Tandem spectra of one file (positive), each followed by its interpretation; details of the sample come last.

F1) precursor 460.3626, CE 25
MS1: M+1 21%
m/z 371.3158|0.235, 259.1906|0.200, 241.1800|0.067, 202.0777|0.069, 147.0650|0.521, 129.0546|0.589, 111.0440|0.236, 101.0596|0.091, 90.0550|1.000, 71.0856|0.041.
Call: Level 4: C25H50NO6+. Retention time: 104 s.

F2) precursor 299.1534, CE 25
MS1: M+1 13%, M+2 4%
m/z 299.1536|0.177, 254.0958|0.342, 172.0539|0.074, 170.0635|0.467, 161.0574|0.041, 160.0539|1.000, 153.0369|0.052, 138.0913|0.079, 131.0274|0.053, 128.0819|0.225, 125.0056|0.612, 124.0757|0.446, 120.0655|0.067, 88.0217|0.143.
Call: Likely formula C13H22N4O2S ([M+H]+, ion C13H23N4O2S+). Class: Organonitrogen compounds. Retention time: 105 s.

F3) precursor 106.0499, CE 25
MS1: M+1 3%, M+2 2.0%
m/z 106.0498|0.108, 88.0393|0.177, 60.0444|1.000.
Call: SERINE, NC(CO)C(=O)O; C3H7NO3, [M+H]+. No standard was run. Retention time: 106 s.
Candidates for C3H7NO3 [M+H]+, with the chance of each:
SERINE, NC(CO)C(=O)O, p=0.92
none of these, p=0.08

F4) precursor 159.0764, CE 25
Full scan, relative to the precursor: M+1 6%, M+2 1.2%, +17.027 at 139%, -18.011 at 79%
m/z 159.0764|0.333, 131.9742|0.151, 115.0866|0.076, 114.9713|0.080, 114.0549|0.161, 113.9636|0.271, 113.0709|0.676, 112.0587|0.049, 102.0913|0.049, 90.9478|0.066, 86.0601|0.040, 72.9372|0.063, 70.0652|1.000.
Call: Composition C6H11N2O3+; not identified further. Retention time: 107 s.

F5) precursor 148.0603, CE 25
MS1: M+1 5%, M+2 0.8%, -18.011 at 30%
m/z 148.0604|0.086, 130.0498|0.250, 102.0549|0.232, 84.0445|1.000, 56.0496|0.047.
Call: glutamic acid, C5H9NO4, [M+H]+, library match (level 2). SMILES C(=O)(O)CCC(N)C(=O)O. Retention time: 108 s.

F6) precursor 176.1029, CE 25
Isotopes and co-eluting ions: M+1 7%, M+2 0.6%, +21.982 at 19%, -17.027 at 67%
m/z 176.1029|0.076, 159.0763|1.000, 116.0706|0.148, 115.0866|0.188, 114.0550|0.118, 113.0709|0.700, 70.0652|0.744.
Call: Neutral formula C6H13N3O3 ([M+H]+); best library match Citrulline, SMILES N=C(O)NCCCC(N)C(=O)O. Retention time: 108 s.

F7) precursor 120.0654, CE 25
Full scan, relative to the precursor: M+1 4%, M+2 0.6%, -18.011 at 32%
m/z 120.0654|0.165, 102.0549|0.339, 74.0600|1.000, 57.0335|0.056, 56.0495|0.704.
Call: Composition C4H10NO3+; not identified further. Class: Carboxylic acids and derivatives. Retention time: 109 s.

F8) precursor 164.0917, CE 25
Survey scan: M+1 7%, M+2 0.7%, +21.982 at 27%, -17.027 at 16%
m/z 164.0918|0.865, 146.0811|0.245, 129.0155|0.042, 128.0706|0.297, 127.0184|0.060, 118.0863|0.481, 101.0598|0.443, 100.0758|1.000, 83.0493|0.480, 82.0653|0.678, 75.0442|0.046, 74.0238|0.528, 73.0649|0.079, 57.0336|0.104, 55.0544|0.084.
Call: Likely formula C6H13NO4 ([M+H]+, ion C6H14NO4+). Retention time: 110 s.

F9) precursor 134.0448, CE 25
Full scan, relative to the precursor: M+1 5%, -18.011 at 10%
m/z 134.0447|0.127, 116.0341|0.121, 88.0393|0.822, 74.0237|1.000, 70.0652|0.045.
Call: Composition C4H8NO4+; not identified further. Retention time: 111 s.

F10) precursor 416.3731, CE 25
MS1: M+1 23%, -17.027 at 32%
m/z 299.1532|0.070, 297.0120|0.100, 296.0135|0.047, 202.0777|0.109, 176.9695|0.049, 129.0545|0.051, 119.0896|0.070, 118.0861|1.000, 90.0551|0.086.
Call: Composition C24H50NO4+; not identified further. Retention time: 111 s.

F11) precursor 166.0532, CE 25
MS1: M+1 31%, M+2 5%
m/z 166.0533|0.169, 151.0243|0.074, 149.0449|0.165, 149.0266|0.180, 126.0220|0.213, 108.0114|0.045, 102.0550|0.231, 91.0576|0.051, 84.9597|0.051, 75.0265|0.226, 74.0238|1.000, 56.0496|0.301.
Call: C5H11NO3S, [M+H]+: Methionine sulfoxide or an isomer (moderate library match). CS(=O)CCC(N)C(=O)O. Retention time: 112 s.

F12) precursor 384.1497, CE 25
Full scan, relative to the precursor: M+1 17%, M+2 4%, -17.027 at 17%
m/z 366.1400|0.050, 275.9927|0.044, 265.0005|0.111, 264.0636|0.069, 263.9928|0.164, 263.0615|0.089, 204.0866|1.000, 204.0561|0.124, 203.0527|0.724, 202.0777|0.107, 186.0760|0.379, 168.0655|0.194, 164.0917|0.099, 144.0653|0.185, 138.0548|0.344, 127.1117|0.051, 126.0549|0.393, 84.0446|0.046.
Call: Gal.beta.1-4GlcNAc, CC(=O)NC1C(O)OC(CO)C(OC2OC(CO)C(O)C(O)C2O)C1O or a close isomer (C14H25NO11, [M+H]+). Retention time: 114 s.
Candidates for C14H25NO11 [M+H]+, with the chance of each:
Gal.beta.1-4GlcNAc, CC(=O)NC1C(O)OC(CO)C(OC2OC(CO)C(O)C(O)C2O)C1O, p=0.25
Glycan Lacto-N-biose, CC(=O)NC1C(O)OC(CO)C(O)C1OC1OC(CO)C(O)C(O)C1O, p=0.14
beta-Galp-(1->6)-GlcNAcp, CC(=O)NC1C(O)OC(COC2OC(CO)C(O)C(O)C2O)C(O)C1O, p=0.07
beta-GalpNAc-(1->2)-Galp, CC(=O)NC1C(OC2C(O)OC(CO)C(O)C2O)OC(CO)C(O)C1O, p=0.03
none of these, p=0.51

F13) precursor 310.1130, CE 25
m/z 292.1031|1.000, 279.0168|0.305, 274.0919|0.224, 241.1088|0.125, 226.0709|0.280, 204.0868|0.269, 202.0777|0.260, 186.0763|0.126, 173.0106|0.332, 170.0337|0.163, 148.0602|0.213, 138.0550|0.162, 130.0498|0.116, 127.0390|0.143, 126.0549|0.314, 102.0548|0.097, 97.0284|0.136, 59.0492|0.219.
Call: Composition C11H20NO9+; not identified further. Retention time: 116 s.
Candidates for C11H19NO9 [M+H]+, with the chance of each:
Aceneuramic acid, CC(=O)NC(C(O)CC(=O)C(=O)O)C(O)C(O)C(O)CO, p=0.04
O=C(O)CCC(NC1OC(CO)C(O)C(O)C1O)C(=O)O, p=0.03
N-acetylneuraminate, CC(=O)NC1C(O)CC(O)(C(=O)O)OC1C(O)C(O)CO, p=0.03
none of these, p=0.90

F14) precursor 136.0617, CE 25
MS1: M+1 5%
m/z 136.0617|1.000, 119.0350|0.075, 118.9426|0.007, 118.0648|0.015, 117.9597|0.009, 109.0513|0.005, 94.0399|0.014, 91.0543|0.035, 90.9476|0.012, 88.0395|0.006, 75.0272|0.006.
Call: Composition C5H6N5+; not identified further. Class: Imidazopyrimidines. Retention time: 116 s.

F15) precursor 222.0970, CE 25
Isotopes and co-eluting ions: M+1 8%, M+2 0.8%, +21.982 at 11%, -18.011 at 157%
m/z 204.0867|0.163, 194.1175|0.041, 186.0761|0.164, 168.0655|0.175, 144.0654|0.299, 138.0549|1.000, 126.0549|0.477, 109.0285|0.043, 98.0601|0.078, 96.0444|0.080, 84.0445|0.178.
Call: Level 2: N-acetylglucosamine | C8H15NO6 | [M+H]+ | CC(=O)NC1C(O)OC(CO)C(O)C1O Could also be N-Acetyl-D-Mannosamine (CC(=O)NC(C=O)C(O)C(O)C(O)CO). Retention time: 118 s.

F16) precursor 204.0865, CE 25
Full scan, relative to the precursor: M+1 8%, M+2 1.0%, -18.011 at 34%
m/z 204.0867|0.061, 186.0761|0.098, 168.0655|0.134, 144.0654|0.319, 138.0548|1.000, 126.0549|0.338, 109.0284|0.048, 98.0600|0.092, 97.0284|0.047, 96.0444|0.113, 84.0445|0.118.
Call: Composition C8H14NO5+; not identified further. Retention time: 118 s.

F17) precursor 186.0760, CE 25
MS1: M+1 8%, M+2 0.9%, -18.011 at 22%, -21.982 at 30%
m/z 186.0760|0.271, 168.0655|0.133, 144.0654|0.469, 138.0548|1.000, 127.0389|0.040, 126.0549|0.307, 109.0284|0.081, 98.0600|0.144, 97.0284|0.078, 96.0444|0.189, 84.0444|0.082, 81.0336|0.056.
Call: Composition C8H12NO4+; not identified further. Possibly formed in the source. Retention time: 119 s.

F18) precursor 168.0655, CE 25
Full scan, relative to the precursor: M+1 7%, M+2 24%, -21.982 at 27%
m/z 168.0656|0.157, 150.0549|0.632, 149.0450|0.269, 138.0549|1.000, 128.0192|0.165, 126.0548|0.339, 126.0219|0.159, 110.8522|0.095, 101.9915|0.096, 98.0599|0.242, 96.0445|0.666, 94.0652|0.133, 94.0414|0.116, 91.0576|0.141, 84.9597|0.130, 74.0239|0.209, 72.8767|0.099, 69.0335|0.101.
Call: Composition C8H10NO3+; not identified further. Possibly formed in the source. Retention time: 120 s.

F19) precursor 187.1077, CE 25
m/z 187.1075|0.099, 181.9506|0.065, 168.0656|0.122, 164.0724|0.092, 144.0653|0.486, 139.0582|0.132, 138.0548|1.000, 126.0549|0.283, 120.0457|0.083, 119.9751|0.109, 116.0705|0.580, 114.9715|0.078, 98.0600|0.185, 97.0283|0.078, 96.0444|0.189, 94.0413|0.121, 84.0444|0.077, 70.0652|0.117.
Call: Composition C8H15N2O3+; not identified further. Retention time: 122 s.
Candidates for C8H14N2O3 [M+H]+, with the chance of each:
Alanyl-proline, CC(N)C(=O)N1CCCC1C(=O)O, p=0.33
none of these, p=0.67

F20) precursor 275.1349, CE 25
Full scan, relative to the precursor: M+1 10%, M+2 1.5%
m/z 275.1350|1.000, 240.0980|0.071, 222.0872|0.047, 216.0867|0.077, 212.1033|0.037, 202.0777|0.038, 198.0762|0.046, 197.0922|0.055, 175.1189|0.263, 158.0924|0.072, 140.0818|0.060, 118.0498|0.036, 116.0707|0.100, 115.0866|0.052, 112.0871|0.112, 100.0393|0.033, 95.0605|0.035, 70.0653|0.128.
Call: C10H18N4O5, [M+H]+: 5-carbamimidamido-2-(3-carboxypropanoylamino)pentanoic acid or an isomer (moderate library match). N=C(N)NCCCC(NC(=O)CCC(=O)O)C(=O)O. Retention time: 126 s.

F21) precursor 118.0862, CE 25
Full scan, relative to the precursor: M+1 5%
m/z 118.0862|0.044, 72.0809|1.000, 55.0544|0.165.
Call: Composition C5H12NO2+; not identified further. Retention time: 126 s.

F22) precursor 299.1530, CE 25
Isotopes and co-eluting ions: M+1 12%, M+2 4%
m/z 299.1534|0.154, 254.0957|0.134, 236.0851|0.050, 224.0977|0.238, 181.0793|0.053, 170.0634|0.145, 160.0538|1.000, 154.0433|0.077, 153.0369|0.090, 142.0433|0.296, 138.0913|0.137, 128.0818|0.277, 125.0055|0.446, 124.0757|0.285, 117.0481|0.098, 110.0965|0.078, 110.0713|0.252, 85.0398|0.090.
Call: Likely formula C13H22N4O2S ([M+H]+, ion C13H23N4O2S+). Class: Organonitrogen compounds. Retention time: 126 s.

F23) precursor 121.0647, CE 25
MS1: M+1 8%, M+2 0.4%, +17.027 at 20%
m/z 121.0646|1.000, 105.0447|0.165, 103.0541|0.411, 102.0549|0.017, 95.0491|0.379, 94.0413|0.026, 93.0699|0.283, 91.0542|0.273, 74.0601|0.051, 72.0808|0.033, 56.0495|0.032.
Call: Composition C8H9O+; not identified further. Retention time: 127 s.

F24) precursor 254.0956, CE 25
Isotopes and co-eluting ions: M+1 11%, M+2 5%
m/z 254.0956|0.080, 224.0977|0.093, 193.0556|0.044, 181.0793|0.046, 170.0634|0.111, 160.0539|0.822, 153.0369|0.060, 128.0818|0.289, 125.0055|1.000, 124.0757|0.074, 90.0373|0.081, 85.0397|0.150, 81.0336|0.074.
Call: Likely formula C11H15N3O2S ([M+H]+, ion C11H16N3O2S+). Retention time: 127 s.

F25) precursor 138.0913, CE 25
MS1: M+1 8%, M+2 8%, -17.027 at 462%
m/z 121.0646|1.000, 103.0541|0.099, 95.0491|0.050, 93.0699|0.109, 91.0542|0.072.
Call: Composition C8H12NO+; not identified further. Class: Benzene and substituted derivatives. Retention time: 128 s.

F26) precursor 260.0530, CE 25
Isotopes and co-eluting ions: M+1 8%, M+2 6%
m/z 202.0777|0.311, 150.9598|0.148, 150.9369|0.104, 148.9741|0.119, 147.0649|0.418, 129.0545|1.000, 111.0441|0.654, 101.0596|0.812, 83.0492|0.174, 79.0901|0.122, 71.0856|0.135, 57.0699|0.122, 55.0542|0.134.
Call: Composition C8H15KNO6+; not identified further. Another ion of the same compound would help confirm this. Retention time: 130 s.

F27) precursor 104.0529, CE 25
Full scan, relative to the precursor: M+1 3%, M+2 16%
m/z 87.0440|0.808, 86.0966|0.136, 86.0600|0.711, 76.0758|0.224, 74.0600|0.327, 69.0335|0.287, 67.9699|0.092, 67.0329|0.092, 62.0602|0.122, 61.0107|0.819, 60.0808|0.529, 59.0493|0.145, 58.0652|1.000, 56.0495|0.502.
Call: Composition C4H10NS+; not identified further. Possibly formed in the source. Retention time: 134 s.

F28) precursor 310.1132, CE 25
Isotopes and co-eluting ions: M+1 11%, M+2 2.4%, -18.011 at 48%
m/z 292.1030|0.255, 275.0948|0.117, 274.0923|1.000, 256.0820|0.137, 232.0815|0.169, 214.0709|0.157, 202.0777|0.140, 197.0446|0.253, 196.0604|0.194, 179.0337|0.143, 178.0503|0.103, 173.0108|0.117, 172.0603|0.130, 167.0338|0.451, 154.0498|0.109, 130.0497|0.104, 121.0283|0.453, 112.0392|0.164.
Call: C11H19NO9, seen as [M+H]+. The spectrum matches N-acetylneuraminate, CC(O)=NC1C(O)CC(O)(C(=O)O)OC1C(O)C(O)CO (MSI level 2). The spectrum does not separate it from Aceneuramic acid (CC(=O)NC(C(O)CC(=O)C(=O)O)C(O)C(O)C(O)CO). Retention time: 150 s.

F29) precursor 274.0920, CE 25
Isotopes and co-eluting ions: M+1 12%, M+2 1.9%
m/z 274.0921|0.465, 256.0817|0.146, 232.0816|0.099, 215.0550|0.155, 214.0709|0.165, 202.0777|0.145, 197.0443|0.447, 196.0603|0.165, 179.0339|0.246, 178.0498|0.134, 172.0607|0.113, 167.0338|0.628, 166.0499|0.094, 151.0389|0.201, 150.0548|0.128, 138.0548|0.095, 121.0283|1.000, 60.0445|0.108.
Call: Composition C11H16NO7+; not identified further. Possibly an in-source product of F28. Retention time: 153 s.

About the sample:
Source: Homo sapiens
Acquired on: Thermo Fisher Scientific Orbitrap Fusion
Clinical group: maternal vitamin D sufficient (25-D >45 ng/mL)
Extract: methanol
Material: infant stool
Run details: sample source: Infant Stool MS Ionization; vitamin d status: High; chromatography: Reversed phase; Phenomenex Luna C18 (100 mm x 1 mm, 3-micron, 100 angstrom Pore)
Title: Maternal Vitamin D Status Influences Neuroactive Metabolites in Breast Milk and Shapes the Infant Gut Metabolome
